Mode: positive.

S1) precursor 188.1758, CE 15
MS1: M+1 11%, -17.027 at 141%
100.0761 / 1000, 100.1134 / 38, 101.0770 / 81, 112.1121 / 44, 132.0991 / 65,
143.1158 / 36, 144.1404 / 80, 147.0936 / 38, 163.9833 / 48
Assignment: Likely formula C9H21N3O ([M+H]+, ion C9H22N3O+). It comes off at 494 s.
Fragment ions: 100.0761 C5H10NO+ (C4H12N2 lost) | 112.1121 C7H14N+ (C2H8N2O lost)

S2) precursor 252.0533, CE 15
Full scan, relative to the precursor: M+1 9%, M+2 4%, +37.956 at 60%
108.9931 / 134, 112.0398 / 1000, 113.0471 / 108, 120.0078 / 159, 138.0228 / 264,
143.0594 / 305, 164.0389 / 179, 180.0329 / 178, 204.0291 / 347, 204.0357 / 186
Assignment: Ion formula C8H14NO6S+; adduct and structure open. Another ion of the same compound would help confirm this. It comes off at 555 s.
Fragment ions: 112.0398 C5H6NO2+ | 138.0228 C3H8NO3S+ | 164.0389 C5H10NO3S+ (C3H4O3 lost) | 180.0329 C5H10NO4S+ (C3H4O2 lost)

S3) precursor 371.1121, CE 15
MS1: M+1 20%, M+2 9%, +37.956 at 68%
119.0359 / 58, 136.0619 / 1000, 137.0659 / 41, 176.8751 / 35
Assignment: Likely formula C13H18N6O5S ([M+H]+, ion C13H19N6O5S+). Likely class: 5'-deoxyribonucleosides. It comes off at 600 s.
Fragment ions: 119.0359 C5H3N4+ | 136.0619 C5H6N5+
Possible structures for C13H18N6O5S [M+H]+ (probability): s-adenosyl-l-cysteine, Nc1ncnc2c1ncn2C1OC(CSCC(N)C(=O)O)C(O)C1O (0.55) | not listed (0.45)

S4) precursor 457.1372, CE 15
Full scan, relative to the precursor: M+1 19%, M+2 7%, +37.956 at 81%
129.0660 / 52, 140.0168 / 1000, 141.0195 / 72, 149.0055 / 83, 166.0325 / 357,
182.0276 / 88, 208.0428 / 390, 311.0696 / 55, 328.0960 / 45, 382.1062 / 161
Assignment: Likely formula C18H24N4O8S ([M+H]+, ion C18H25N4O8S+). Likely class: Carboxylic acids and derivatives. It comes off at 612 s.
Fragment ions: 129.0660 C5H9N2O2+ | 140.0168 C6H6NOS+ | 149.0055 C8H5OS+ | 166.0325 C8H8NOS+ | 182.0276 C8H8NO2S+ | 208.0428 C10H10NO2S+ | 311.0696 C13H15N2O5S+ | 328.0960 C13H18N3O5S+ | 382.1062 C16H20N3O6S+ (C2H5NO2 lost)
Possible structures for C18H24N4O8S [M+H]+ (probability): acetaminophen glutathione conjugate, CC(=O)Nc1ccc(O)c(SCC(NC(=O)CCC(N)C(=O)O)C(=O)NCC(=O)O)c1 (0.52) | not listed (0.48)

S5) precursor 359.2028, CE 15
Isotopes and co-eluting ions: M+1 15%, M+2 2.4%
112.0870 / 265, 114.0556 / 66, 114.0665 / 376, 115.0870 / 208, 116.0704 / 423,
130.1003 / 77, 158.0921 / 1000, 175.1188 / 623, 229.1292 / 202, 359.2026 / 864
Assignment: Likely formula C14H26N6O5 ([M+H]+, ion C14H27N6O5+). It comes off at 619 s.
Fragment ions: 112.0870 C5H10N3+ | 114.0556 C5H8NO2+ | 114.0665 C4H8N3O+ | 115.0870 C5H11N2O+ | 116.0704 C5H10NO2+ | 158.0921 C6H12N3O2+ | 175.1188 C6H15N4O2+ | 229.1292 C9H17N4O3+ | 359.2026 C14H27N6O5+ (precursor)

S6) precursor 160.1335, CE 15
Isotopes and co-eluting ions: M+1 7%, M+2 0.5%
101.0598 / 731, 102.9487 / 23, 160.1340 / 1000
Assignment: Ion formula C8H18NO2+; adduct and structure open. It comes off at 640 s.
Fragment ions: 101.0598 C5H9O2+ (C3H9N lost) | 160.1340 C8H18NO2+ (precursor)

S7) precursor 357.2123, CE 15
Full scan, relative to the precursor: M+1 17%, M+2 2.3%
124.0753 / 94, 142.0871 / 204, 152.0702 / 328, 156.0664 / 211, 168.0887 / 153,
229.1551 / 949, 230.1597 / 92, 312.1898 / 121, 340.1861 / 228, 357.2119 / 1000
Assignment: Best ion formula, uncertain: C16H29N4O5+. It comes off at 663 s.
Fragment ions: 124.0753 C7H10NO+ | 142.0871 C7H12NO2+ | 152.0702 C8H10NO2+ | 156.0664 C7H10NO3+ | 168.0887 C8H12N2O2+• | 229.1551 C11H21N2O3+ | 312.1898 C15H26N3O4+ (CH3NO lost) | 340.1861 C16H26N3O5+ (NH3 lost) | 357.2119 C16H29N4O5+ (precursor)

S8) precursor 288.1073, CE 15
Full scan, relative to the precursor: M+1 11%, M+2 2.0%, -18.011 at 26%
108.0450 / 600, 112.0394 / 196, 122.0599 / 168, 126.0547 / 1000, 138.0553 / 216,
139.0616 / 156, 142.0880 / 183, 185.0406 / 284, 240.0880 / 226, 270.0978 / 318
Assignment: Ion formula C12H18NO7+; adduct and structure open. It comes off at 713 s.
Fragment ions: 108.0450 C6H6NO+ | 112.0394 C5H6NO2+ | 122.0599 C7H8NO+ | 126.0547 C6H8NO2+ | 138.0553 C7H8NO2+ | 240.0880 C11H14NO5+ (CH4O2 lost) | 270.0978 C12H16NO6+ (H2O lost)

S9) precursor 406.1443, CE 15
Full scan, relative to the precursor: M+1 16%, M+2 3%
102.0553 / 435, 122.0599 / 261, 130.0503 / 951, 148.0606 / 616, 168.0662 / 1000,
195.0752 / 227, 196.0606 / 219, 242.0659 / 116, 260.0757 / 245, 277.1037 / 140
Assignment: Likely formula C15H23N3O10 ([M+H]+, ion C15H24N3O10+). Likely class: Carboxylic acids and derivatives. It comes off at 725 s.
Fragment ions: 102.0553 C4H8NO2+ | 122.0599 C7H8NO+ | 130.0503 C5H8NO3+ | 148.0606 C5H10NO4+ | 168.0662 C8H10NO3+ | 195.0752 C9H11N2O3+ | 196.0606 C9H10NO4+ | 242.0659 C10H12NO6+ | 260.0757 C10H14NO7+ | 277.1037 C10H17N2O7+
Possible structures for C15H23N3O10 [M+H]+ (probability): H-gamma-Glu-gamma-Glu-Glu-OH, NC(CCC(=O)NC(CCC(=O)NC(CCC(=O)O)C(=O)O)C(=O)O)C(=O)O (0.44) | H-Glu-Glu-Glu-OH, NC(CCC(=O)O)C(=O)NC(CCC(=O)O)C(=O)NC(CCC(=O)O)C(=O)O (0.03) | not listed (0.53)

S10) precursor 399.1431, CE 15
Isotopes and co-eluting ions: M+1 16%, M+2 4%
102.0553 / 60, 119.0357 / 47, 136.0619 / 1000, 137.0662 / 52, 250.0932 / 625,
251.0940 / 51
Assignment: Ion formula C15H23N6O5S+; adduct and structure open. Likely class: 5'-deoxyribonucleosides. It comes off at 785 s.
Fragment ions: 102.0553 C4H8NO2+ | 119.0357 C5H3N4+ | 136.0619 C5H6N5+ | 250.0932 C10H12N5O3+

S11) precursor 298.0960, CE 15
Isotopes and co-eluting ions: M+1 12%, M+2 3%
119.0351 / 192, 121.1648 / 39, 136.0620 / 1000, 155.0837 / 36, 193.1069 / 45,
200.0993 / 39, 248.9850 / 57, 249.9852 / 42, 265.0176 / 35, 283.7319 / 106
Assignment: Ion formula C11H16N5O3S+; adduct and structure open. It comes off at 788 s.
Fragment ions: 119.0351 C5H3N4+ | 136.0620 C5H6N5+
Possible structures for C11H15N5O3S [M+H]+ (probability): CSC1C(O)C(CO)OC1n1cnc2c(N)ncnc21 (0.06) | CC1(n2cnc3c(N)ncnc32)OC(CO)C(O)C1S (0.03) | 5'-methylthioadenosine, CSCC1OC(n2cnc3c(N)ncnc32)C(O)C1O (0.03) | not listed (0.88)

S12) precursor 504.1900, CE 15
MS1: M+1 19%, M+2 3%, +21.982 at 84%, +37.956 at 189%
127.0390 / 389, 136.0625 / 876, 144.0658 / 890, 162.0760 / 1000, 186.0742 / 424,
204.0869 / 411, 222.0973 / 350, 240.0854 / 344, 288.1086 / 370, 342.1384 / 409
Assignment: Level 4: C21H23F2N9O4 | [M+H]+. It comes off at 799 s.
Fragment ions: 127.0390 C6H7O3+ | 144.0658 C6H10NO3+ | 162.0760 C6H12NO4+

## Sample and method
MS platform: Waters SYNAPT G2-S
